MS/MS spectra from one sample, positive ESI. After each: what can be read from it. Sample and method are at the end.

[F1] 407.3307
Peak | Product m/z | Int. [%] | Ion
1 | 81.071 | 29 | C6H9+
2 | 93.070 | 27 | C7H9+
3 | 95.086 | 44 | C7H11+
4 | 105.070 | 50 | C8H9+
5 | 107.086 | 34 | C8H11+
6 | 109.102 | 20 | C8H13+
7 | 119.086 | 42 | C9H11+
8 | 121.101 | 26 | C9H13+
9 | 131.086 | 24 | C10H11+
10 | 133.101 | 23 | C10H13+
11 | 145.101 | 40 | C11H13+
12 | 147.117 | 33 | C11H15+
13 | 159.117 | 25 | C12H15+
14 | 173.133 | 23 | C13H17+
15 | 185.133 | 22 | C14H17+
16 | 187.148 | 31 | C14H19+
17 | 201.164 | 34 | C15H21+
18 | 407.331 | 100 | precursor
Annotation: Composition C29H43O+; not identified further. Likely class: Prenol lipids. (p = 0.95). Energy setting: 27.5.

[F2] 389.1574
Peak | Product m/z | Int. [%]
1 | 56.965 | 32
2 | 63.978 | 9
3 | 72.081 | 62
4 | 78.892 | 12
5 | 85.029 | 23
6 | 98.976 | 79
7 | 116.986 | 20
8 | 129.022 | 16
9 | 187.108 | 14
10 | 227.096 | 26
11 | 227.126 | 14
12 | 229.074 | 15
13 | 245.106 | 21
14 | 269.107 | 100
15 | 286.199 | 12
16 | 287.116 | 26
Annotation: No confident match or formula. Energy setting: 27.5.

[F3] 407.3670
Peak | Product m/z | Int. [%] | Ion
1 | 67.055 | 32 | C5H7+
2 | 69.071 | 28 | C5H9+
3 | 81.071 | 69 | C6H9+
4 | 93.071 | 33 | C7H9+
5 | 95.086 | 100 | C7H11+
6 | 105.070 | 26 | C8H9+
7 | 107.086 | 39 | C8H11+
8 | 109.102 | 48 | C8H13+
9 | 119.086 | 36 | C9H11+
10 | 121.102 | 39 | C9H13+
11 | 123.117 | 27 | C9H15+
12 | 133.101 | 37 | C10H13+
13 | 135.117 | 23 | C10H15+
14 | 137.133 | 34 | C10H17+
15 | 145.101 | 24 | C11H13+
16 | 159.117 | 27 | C12H15+
17 | 187.148 | 20 | C14H19+
18 | 407.369 | 74 | precursor
Annotation: Composition C30H47+; not identified further. (p = 0.97). Energy setting: 27.5.

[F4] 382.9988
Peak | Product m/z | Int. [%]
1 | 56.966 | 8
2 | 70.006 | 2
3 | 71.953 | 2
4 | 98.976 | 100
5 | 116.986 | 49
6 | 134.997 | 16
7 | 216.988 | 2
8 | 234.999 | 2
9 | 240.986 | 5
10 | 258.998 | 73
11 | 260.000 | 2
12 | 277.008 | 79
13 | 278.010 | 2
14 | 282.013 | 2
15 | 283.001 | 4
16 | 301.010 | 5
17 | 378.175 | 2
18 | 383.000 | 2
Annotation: Unassigned. Energy setting: 27.5.

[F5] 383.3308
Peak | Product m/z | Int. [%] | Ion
1 | 81.071 | 28 | C6H9+
2 | 91.055 | 12 | C7H7+
3 | 93.070 | 23 | C7H9+
4 | 95.086 | 29 | C7H11+
5 | 105.070 | 100 | C8H9+
6 | 107.086 | 24 | C8H11+
7 | 109.102 | 12 | C8H13+
8 | 119.086 | 57 | C9H11+
9 | 121.102 | 14 | C9H13+
10 | 133.101 | 15 | C10H13+
11 | 135.117 | 14 | C10H15+
12 | 147.117 | 12 | C11H15+
13 | 149.132 | 9 | C11H17+
14 | 161.133 | 77 | C12H17+
15 | 163.148 | 10 | C12H19+
16 | 175.148 | 20 | C13H19+
17 | 191.179 | 13 | C14H23+
18 | 383.332 | 24 | precursor
Annotation: Composition C27H43O+; not identified further. (p = 1.00). Energy setting: 27.5.

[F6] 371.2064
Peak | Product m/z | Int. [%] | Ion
1 | 69.034 | 24 | C4H5O+
2 | 95.050 | 38 | C6H7O+
3 | 95.086 | 35 | C7H11+
4 | 105.070 | 27 | C8H9+
5 | 107.086 | 46 | C8H11+
6 | 121.102 | 43 | C9H13+
7 | 133.102 | 43 | C10H13+
8 | 137.060 | 73 | C8H9O2+
9 | 137.096 | 33 | C9H13O+
10 | 149.132 | 24 | C11H17+
11 | 151.112 | 82 | C10H15O+
12 | 167.071 | 38 | C9H11O3+
13 | 173.133 | 22 | C13H17+
14 | 191.143 | 75 | C13H19O+
15 | 209.154 | 100 | C13H21O2+
16 | 217.087 | 44 | 
17 | 339.121 | 26 | 
18 | 353.139 | 28 | 
Annotation: Likely formula C19H30O7 ([M+H]+, ion C19H31O7+). (p = 0.92). Energy setting: 27.5.

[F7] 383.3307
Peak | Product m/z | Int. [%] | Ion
1 | 67.055 | 54 | C5H7+
2 | 81.071 | 82 | C6H9+
3 | 91.055 | 35 | C7H7+
4 | 93.070 | 86 | C7H9+
5 | 95.086 | 96 | C7H11+
6 | 105.070 | 70 | C8H9+
7 | 107.086 | 83 | C8H11+
8 | 109.102 | 100 | C8H13+
9 | 119.086 | 97 | C9H11+
10 | 121.101 | 68 | C9H13+
11 | 133.101 | 56 | C10H13+
12 | 135.117 | 45 | C10H15+
13 | 147.117 | 39 | C11H15+
14 | 149.133 | 42 | C11H17+
15 | 161.133 | 60 | C12H17+
16 | 175.148 | 41 | C13H19+
17 | 191.180 | 58 | C14H23+
18 | 383.332 | 78 | precursor
Annotation: Composition C27H43O+; not identified further. (p = 1.00). Energy setting: 27.5.

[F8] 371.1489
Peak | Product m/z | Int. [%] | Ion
1 | 137.060 | 100 | C8H9O2+
2 | 156.057 | 27 | C11H8O+•
3 | 159.081 | 21 | C11H11O+
4 | 167.070 | 46 | C9H11O3+
5 | 217.086 | 84 | C13H13O3+
6 | 239.071 | 21 | C15H11O3+
7 | 247.097 | 29 | C14H15O4+
8 | 249.091 | 27 | 
9 | 261.091 | 30 | 
10 | 277.085 | 20 | 
11 | 285.076 | 52 | C16H13O5+ loss of C5H10O
12 | 293.117 | 23 | C19H17O3+ loss of C2H6O3
13 | 300.099 | 57 | C17H16O5+•
14 | 309.112 | 22 | C19H17O4+ loss of C2H6O2
15 | 321.112 | 35 | 
16 | 326.115 | 20 | C19H18O5+•
17 | 353.137 | 55 | 
18 | 371.149 | 29 | precursor
Annotation: Composition C21H23O6+; not identified further. (p = 0.99). Energy setting: 27.5.

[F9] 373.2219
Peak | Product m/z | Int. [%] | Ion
1 | 67.055 | 21 | C5H7+
2 | 81.070 | 21 | C6H9+
3 | 85.029 | 29 | C4H5O2+
4 | 93.070 | 18 | C7H9+
5 | 95.086 | 24 | C7H11+
6 | 107.086 | 27 | C8H11+
7 | 109.102 | 65 | C8H13+
8 | 119.086 | 32 | C9H11+
9 | 131.049 | 22 | C9H7O+
10 | 133.101 | 23 | C10H13+
11 | 135.117 | 76 | C10H15+
12 | 137.060 | 51 | C8H9O2+
13 | 167.070 | 100 | C9H11O3+
14 | 175.075 | 22 | C11H11O2+
15 | 175.148 | 29 | C13H19+
16 | 193.159 | 54 | C13H21O+
17 | 211.169 | 38 | C13H23O2+
18 | 341.137 | 25 | 
Annotation: Likely formula C19H32O7 ([M+H]+, ion C19H33O7+). (p = 0.95). Energy setting: 27.5.

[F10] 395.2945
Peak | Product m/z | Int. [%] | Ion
1 | 81.071 | 46 | C6H9+
2 | 93.070 | 52 | C7H9+
3 | 95.086 | 52 | C7H11+
4 | 105.070 | 55 | C8H9+
5 | 107.086 | 58 | C8H11+
6 | 119.086 | 75 | C9H11+
7 | 121.102 | 33 | C9H13+
8 | 131.086 | 31 | C10H11+
9 | 133.101 | 32 | C10H13+
10 | 145.101 | 58 | C11H13+
11 | 147.117 | 47 | C11H15+
12 | 149.133 | 85 | C11H17+
13 | 159.117 | 42 | C12H15+
14 | 161.133 | 70 | C12H17+
15 | 175.148 | 40 | C13H19+
16 | 201.164 | 42 | C15H21+
17 | 349.289 | 29 | C26H37+ loss of CH2O2
18 | 395.297 | 100 | precursor
Annotation: Composition C27H39O2+; not identified further. (p = 0.99). Energy setting: 27.5.

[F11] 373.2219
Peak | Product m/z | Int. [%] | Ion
1 | 67.055 | 21 | C5H7+
2 | 81.070 | 21 | C6H9+
3 | 85.029 | 29 | C4H5O2+
4 | 93.070 | 18 | C7H9+
5 | 95.086 | 24 | C7H11+
6 | 107.086 | 27 | C8H11+
7 | 109.102 | 65 | C8H13+
8 | 119.086 | 32 | C9H11+
9 | 131.049 | 22 | C9H7O+
10 | 133.101 | 23 | C10H13+
11 | 135.117 | 76 | C10H15+
12 | 137.060 | 51 | C8H9O2+
13 | 167.070 | 100 | C9H11O3+
14 | 175.075 | 22 | C11H11O2+
15 | 175.148 | 29 | C13H19+
16 | 193.159 | 54 | C13H21O+
17 | 211.169 | 38 | C13H23O2+
18 | 341.137 | 25 | 
Annotation: Likely formula C19H32O7 ([M+H]+, ion C19H33O7+). (p = 0.95). Energy setting: 27.5.

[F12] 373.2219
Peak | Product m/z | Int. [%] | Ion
1 | 67.055 | 21 | C5H7+
2 | 81.070 | 21 | C6H9+
3 | 85.029 | 29 | C4H5O2+
4 | 93.070 | 18 | C7H9+
5 | 95.086 | 24 | C7H11+
6 | 107.086 | 27 | C8H11+
7 | 109.102 | 65 | C8H13+
8 | 119.086 | 32 | C9H11+
9 | 131.049 | 22 | C9H7O+
10 | 133.101 | 23 | C10H13+
11 | 135.117 | 76 | C10H15+
12 | 137.060 | 51 | C8H9O2+
13 | 167.070 | 100 | C9H11O3+
14 | 175.075 | 22 | C11H11O2+
15 | 175.148 | 29 | C13H19+
16 | 193.159 | 54 | C13H21O+
17 | 211.169 | 38 | C13H23O2+
18 | 341.137 | 25 | 
Annotation: Likely formula C19H32O7 ([M+H]+, ion C19H33O7+). (p = 0.95). Energy setting: 27.5.

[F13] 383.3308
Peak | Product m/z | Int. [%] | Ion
1 | 79.055 | 10 | C6H7+
2 | 81.071 | 30 | C6H9+
3 | 91.055 | 13 | C7H7+
4 | 93.071 | 19 | C7H9+
5 | 95.086 | 30 | C7H11+
6 | 105.070 | 100 | C8H9+
7 | 107.086 | 23 | C8H11+
8 | 109.102 | 14 | C8H13+
9 | 119.086 | 56 | C9H11+
10 | 121.102 | 14 | C9H13+
11 | 133.101 | 17 | C10H13+
12 | 135.117 | 16 | C10H15+
13 | 147.117 | 14 | C11H15+
14 | 161.133 | 88 | C12H17+
15 | 163.148 | 10 | C12H19+
16 | 175.148 | 23 | C13H19+
17 | 191.179 | 13 | C14H23+
18 | 383.332 | 28 | precursor
Annotation: Composition C27H43O+; not identified further. (p = 1.00). Energy setting: 27.5.

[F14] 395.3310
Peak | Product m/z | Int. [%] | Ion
1 | 81.071 | 69 | C6H9+
2 | 93.070 | 48 | C7H9+
3 | 95.086 | 100 | C7H11+
4 | 105.070 | 46 | C8H9+
5 | 107.086 | 57 | C8H11+
6 | 109.102 | 45 | C8H13+
7 | 119.086 | 48 | C9H11+
8 | 121.102 | 49 | C9H13+
9 | 133.101 | 34 | C10H13+
10 | 135.117 | 46 | C10H15+
11 | 145.101 | 33 | C11H13+
12 | 147.117 | 37 | C11H15+
13 | 149.133 | 33 | C11H17+
14 | 159.117 | 35 | C12H15+
15 | 161.133 | 34 | C12H17+
16 | 187.148 | 31 | C14H19+
17 | 191.180 | 48 | C14H23+
18 | 395.331 | 52 | precursor
Annotation: Composition C28H43O+; not identified further. (p = 0.99). Energy setting: 27.5.

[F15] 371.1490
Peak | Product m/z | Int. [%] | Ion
1 | 109.102 | 7 | C8H13+
2 | 137.060 | 6 | C8H9O2+
3 | 235.075 | 5 | C16H11O2+
4 | 249.091 | 14 | C17H13O2+
5 | 252.078 | 11 | C16H12O3+•
6 | 264.078 | 6 | 
7 | 265.086 | 18 | C17H13O3+
8 | 266.094 | 11 | C17H14O3+•
9 | 280.073 | 12 | C17H12O4+•
10 | 281.081 | 7 | C17H13O4+ loss of C4H10O2
11 | 293.117 | 13 | C19H17O3+ loss of C2H6O3
12 | 295.096 | 6 | 
13 | 296.105 | 10 | 
14 | 311.127 | 10 | 
15 | 321.112 | 9 | C20H17O4+ loss of CH6O2
16 | 339.123 | 100 | C20H19O5+ loss of CH4O
17 | 340.130 | 6 | 
18 | 371.148 | 34 | precursor
Annotation: Composition C21H23O6+; not identified further. (p = 0.94). Energy setting: 27.5.

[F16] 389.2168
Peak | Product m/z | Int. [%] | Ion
1 | 81.070 | 33 | C6H9+
2 | 85.029 | 53 | C4H5O2+
3 | 93.070 | 30 | C7H9+
4 | 95.049 | 49 | C6H7O+
5 | 97.065 | 37 | C6H9O+
6 | 99.044 | 50 | C5H7O2+
7 | 105.070 | 49 | C8H9+
8 | 107.086 | 41 | C8H11+
9 | 109.065 | 67 | C7H9O+
10 | 121.101 | 36 | C9H13+
11 | 133.101 | 88 | C10H13+
12 | 137.060 | 30 | C8H9O2+
13 | 147.117 | 39 | C11H15+
14 | 173.133 | 47 | C13H17+
15 | 175.075 | 30 | C11H11O2+
16 | 191.143 | 47 | C13H19O+
17 | 209.154 | 100 | C13H21O2+
18 | 227.164 | 73 | C13H23O3+
Annotation: Likely formula C19H32O8 ([M+H]+, ion C19H33O8+). (p = 0.92). Energy setting: 27.5.

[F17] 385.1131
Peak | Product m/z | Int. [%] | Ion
1 | 79.055 | 7 | C6H7+
2 | 85.029 | 11 | C4H5O2+
3 | 98.976 | 6 | 
4 | 103.055 | 8 | C8H7+
5 | 105.070 | 60 | C8H9+
6 | 107.050 | 6 | C7H7O+
7 | 115.055 | 15 | C9H7+
8 | 121.029 | 19 | C7H5O2+
9 | 123.044 | 7 | C7H7O2+
10 | 131.049 | 7 | C9H7O+
11 | 133.065 | 53 | C9H9O+
12 | 161.060 | 100 | C10H9O2+
13 | 167.070 | 31 | C9H11O3+
14 | 193.086 | 67 | C11H13O3+
15 | 207.065 | 11 | C11H11O4+
16 | 231.065 | 8 | C13H11O4+
17 | 251.091 | 22 | C13H15O5+
18 | 261.076 | 16 | C14H13O5+
Annotation: Likely formula C17H20O10 ([M+H]+, ion C17H21O10+). (p = 0.94). Energy setting: 27.5.

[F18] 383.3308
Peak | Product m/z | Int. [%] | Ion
1 | 79.055 | 10 | C6H7+
2 | 81.071 | 27 | C6H9+
3 | 91.055 | 11 | C7H7+
4 | 93.070 | 18 | C7H9+
5 | 95.086 | 25 | C7H11+
6 | 105.070 | 100 | C8H9+
7 | 107.086 | 25 | C8H11+
8 | 109.102 | 12 | C8H13+
9 | 119.086 | 49 | C9H11+
10 | 121.102 | 14 | C9H13+
11 | 133.101 | 15 | C10H13+
12 | 135.117 | 13 | C10H15+
13 | 147.117 | 12 | C11H15+
14 | 161.133 | 71 | C12H17+
15 | 163.148 | 10 | C12H19+
16 | 175.148 | 19 | C13H19+
17 | 191.180 | 12 | C14H23+
18 | 383.332 | 28 | precursor
Annotation: Composition C27H43O+; not identified further. (p = 1.00). Energy setting: 27.5.

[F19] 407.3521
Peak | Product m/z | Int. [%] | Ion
1 | 55.055 | 13 | C4H7+
2 | 57.071 | 23 | C4H9+
3 | 67.055 | 18 | C5H7+
4 | 69.034 | 14 | C4H5O+
5 | 69.071 | 20 | C5H9+
6 | 71.086 | 13 | C5H11+
7 | 81.071 | 34 | C6H9+
8 | 83.086 | 11 | C6H11+
9 | 93.070 | 10 | C7H9+
10 | 95.086 | 29 | C7H11+
11 | 105.071 | 10 | C8H9+
12 | 107.086 | 15 | C8H11+
13 | 109.102 | 14 | C8H13+
14 | 121.102 | 10 | C9H13+
15 | 123.044 | 23 | C7H7O2+
16 | 125.060 | 9 | C7H9O2+
17 | 389.341 | 46 | C26H45O2+ loss of H2O
18 | 407.352 | 100 | precursor
Annotation: Composition C26H47O3+; not identified further. (p = 0.99). Energy setting: 27.5.

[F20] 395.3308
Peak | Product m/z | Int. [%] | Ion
1 | 67.055 | 32 | C5H7+
2 | 81.071 | 61 | C6H9+
3 | 93.071 | 54 | C7H9+
4 | 95.086 | 100 | C7H11+
5 | 105.070 | 51 | C8H9+
6 | 107.086 | 70 | C8H11+
7 | 109.102 | 45 | C8H13+
8 | 119.086 | 60 | C9H11+
9 | 121.101 | 58 | C9H13+
10 | 133.101 | 41 | C10H13+
11 | 135.117 | 35 | C10H15+
12 | 149.133 | 38 | C11H17+
13 | 159.117 | 34 | C12H15+
14 | 161.133 | 31 | C12H17+
15 | 163.148 | 32 | C12H19+
16 | 187.148 | 33 | C14H19+
17 | 189.164 | 33 | C14H21+
18 | 395.332 | 59 | precursor
Annotation: Composition C28H43O+; not identified further. (p = 0.99). Energy setting: 27.5.

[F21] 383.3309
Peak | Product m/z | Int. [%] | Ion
1 | 69.071 | 10 | C5H9+
2 | 81.071 | 27 | C6H9+
3 | 91.055 | 11 | C7H7+
4 | 93.070 | 21 | C7H9+
5 | 95.086 | 26 | C7H11+
6 | 105.070 | 100 | C8H9+
7 | 107.086 | 24 | C8H11+
8 | 109.101 | 11 | C8H13+
9 | 119.086 | 60 | C9H11+
10 | 121.102 | 14 | C9H13+
11 | 133.101 | 20 | C10H13+
12 | 135.117 | 16 | C10H15+
13 | 147.117 | 16 | C11H15+
14 | 161.133 | 91 | C12H17+
15 | 163.148 | 14 | C12H19+
16 | 175.148 | 22 | C13H19+
17 | 191.179 | 15 | C14H23+
18 | 383.331 | 28 | precursor
Annotation: Composition C27H43O+; not identified further. (p = 1.00). Energy setting: 27.5.

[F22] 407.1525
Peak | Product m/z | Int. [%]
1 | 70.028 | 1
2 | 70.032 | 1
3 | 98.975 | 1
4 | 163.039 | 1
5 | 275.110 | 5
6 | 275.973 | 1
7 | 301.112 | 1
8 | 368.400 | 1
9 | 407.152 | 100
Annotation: No annotation. Energy setting: 27.5.

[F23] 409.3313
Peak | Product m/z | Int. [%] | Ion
1 | 55.055 | 50 | C4H7+
2 | 57.071 | 57 | C4H9+
3 | 69.071 | 100 | C5H9+
4 | 71.086 | 44 | C5H11+
5 | 81.071 | 48 | C6H9+
6 | 83.086 | 67 | C6H11+
7 | 95.086 | 66 | C7H11+
8 | 97.102 | 48 | C7H13+
9 | 107.086 | 37 | C8H11+
10 | 109.102 | 33 | C8H13+
11 | 111.117 | 31 | C8H15+
12 | 121.101 | 31 | C9H13+
13 | 125.023 | 44 | C6H5O3+
14 | 127.039 | 46 | C6H7O3+
15 | 159.117 | 28 | C12H15+
16 | 195.102 | 27 | C11H15O3+
17 | 373.310 | 39 | C25H41O2+ loss of 2 H2O
18 | 391.320 | 73 | 
Annotation: Composition C25H45O4+; not identified further. (p = 0.98). Energy setting: 27.5.
Chance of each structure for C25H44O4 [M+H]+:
CCC(C)CC(C)CC(C)CC(C)C=C(C)C=C(C)CC(C)C(C(=O)O)C(=O)O 0.05
3-prop-2-enoxycarbonylhenicos-5-enoic acid, C=CCOC(=O)C(CC=CCCCCCCCCCCCCCCC)CC(=O)O 0.05
something else 0.90

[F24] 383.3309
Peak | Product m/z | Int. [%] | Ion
1 | 55.055 | 11 | C4H7+
2 | 57.071 | 8 | C4H9+
3 | 67.055 | 22 | C5H7+
4 | 69.071 | 11 | C5H9+
5 | 79.055 | 9 | C6H7+
6 | 81.071 | 80 | C6H9+
7 | 93.070 | 16 | C7H9+
8 | 95.086 | 100 | C7H11+
9 | 107.086 | 13 | C8H11+
10 | 109.102 | 26 | C8H13+
11 | 119.086 | 14 | C9H11+
12 | 121.101 | 9 | C9H13+
13 | 123.117 | 21 | C9H15+
14 | 135.117 | 9 | C10H15+
15 | 137.133 | 85 | C10H17+
16 | 151.148 | 8 | C11H19+
17 | 365.321 | 7 | C27H41+ loss of H2O
18 | 383.333 | 26 | precursor
Annotation: Composition C27H43O+; not identified further. (p = 1.00). Energy setting: 27.5.

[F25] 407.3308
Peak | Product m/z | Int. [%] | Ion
1 | 81.071 | 42 | C6H9+
2 | 93.070 | 36 | C7H9+
3 | 95.086 | 57 | C7H11+
4 | 105.070 | 66 | C8H9+
5 | 107.086 | 49 | C8H11+
6 | 109.102 | 23 | C8H13+
7 | 119.086 | 50 | C9H11+
8 | 121.101 | 31 | C9H13+
9 | 131.086 | 29 | C10H11+
10 | 133.101 | 31 | C10H13+
11 | 145.101 | 57 | C11H13+
12 | 147.117 | 40 | C11H15+
13 | 149.133 | 26 | C11H17+
14 | 159.117 | 33 | C12H15+
15 | 173.133 | 26 | C13H17+
16 | 187.148 | 46 | C14H19+
17 | 201.164 | 51 | C15H21+
18 | 407.331 | 100 | precursor
Annotation: Composition C29H43O+; not identified further. (p = 0.95). Energy setting: 27.5.

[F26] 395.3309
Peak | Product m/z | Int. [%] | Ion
1 | 67.055 | 29 | C5H7+
2 | 81.071 | 57 | C6H9+
3 | 93.071 | 52 | C7H9+
4 | 95.086 | 100 | C7H11+
5 | 105.070 | 46 | C8H9+
6 | 107.086 | 70 | C8H11+
7 | 109.102 | 46 | C8H13+
8 | 119.086 | 53 | C9H11+
9 | 121.101 | 43 | C9H13+
10 | 133.102 | 34 | C10H13+
11 | 135.117 | 31 | C10H15+
12 | 149.133 | 39 | C11H17+
13 | 163.148 | 41 | C12H19+
14 | 175.148 | 32 | C13H19+
15 | 187.148 | 31 | C14H19+
16 | 189.164 | 38 | C14H21+
17 | 203.179 | 31 | C15H23+
18 | 395.332 | 96 | precursor
Annotation: Composition C28H43O+; not identified further. (p = 0.99). Energy setting: 27.5.

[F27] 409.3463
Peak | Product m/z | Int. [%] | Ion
1 | 81.071 | 41 | C6H9+
2 | 93.070 | 35 | C7H9+
3 | 95.086 | 73 | C7H11+
4 | 105.070 | 33 | C8H9+
5 | 107.086 | 53 | C8H11+
6 | 109.102 | 29 | C8H13+
7 | 119.086 | 66 | C9H11+
8 | 121.102 | 39 | C9H13+
9 | 133.101 | 37 | C10H13+
10 | 145.101 | 62 | C11H13+
11 | 147.117 | 29 | C11H15+
12 | 159.117 | 45 | C12H15+
13 | 163.148 | 33 | C12H19+
14 | 173.133 | 34 | C13H17+
15 | 187.148 | 90 | C14H19+
16 | 189.164 | 32 | C14H21+
17 | 201.164 | 48 | C15H21+
18 | 409.347 | 100 | precursor
Annotation: Composition C29H45O+; not identified further. (p = 1.00). Energy setting: 27.5.

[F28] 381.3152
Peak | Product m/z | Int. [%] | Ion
1 | 81.071 | 7 | C6H9+
2 | 93.070 | 9 | C7H9+
3 | 95.086 | 9 | C7H11+
4 | 105.070 | 12 | C8H9+
5 | 107.086 | 12 | C8H11+
6 | 119.086 | 11 | C9H11+
7 | 121.101 | 6 | C9H13+
8 | 131.086 | 8 | C10H11+
9 | 133.101 | 8 | C10H13+
10 | 135.117 | 9 | C10H15+
11 | 145.101 | 20 | C11H13+
12 | 147.117 | 5 | C11H15+
13 | 159.117 | 35 | C12H15+
14 | 161.133 | 8 | C12H17+
15 | 171.117 | 6 | C13H15+
16 | 173.133 | 11 | C13H17+
17 | 229.195 | 6 | C17H25+
18 | 381.315 | 100 | precursor
Annotation: Composition C27H41O+; not identified further. (p = 1.00). Energy setting: 27.5.

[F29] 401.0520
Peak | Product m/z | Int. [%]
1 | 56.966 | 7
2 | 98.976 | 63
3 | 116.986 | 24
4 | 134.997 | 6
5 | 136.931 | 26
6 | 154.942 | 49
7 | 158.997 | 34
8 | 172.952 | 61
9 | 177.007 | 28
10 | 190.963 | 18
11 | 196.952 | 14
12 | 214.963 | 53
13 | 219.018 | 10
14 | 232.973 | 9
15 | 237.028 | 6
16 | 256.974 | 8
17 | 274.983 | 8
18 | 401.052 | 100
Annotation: No confident match or formula. Energy setting: 27.5.

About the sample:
Organism listed for the study: Ilex latifolia
MS platform: Q Exactive
Data set: Reference metabolome of Ilex latifolia, several tissues, redundant spectra removed
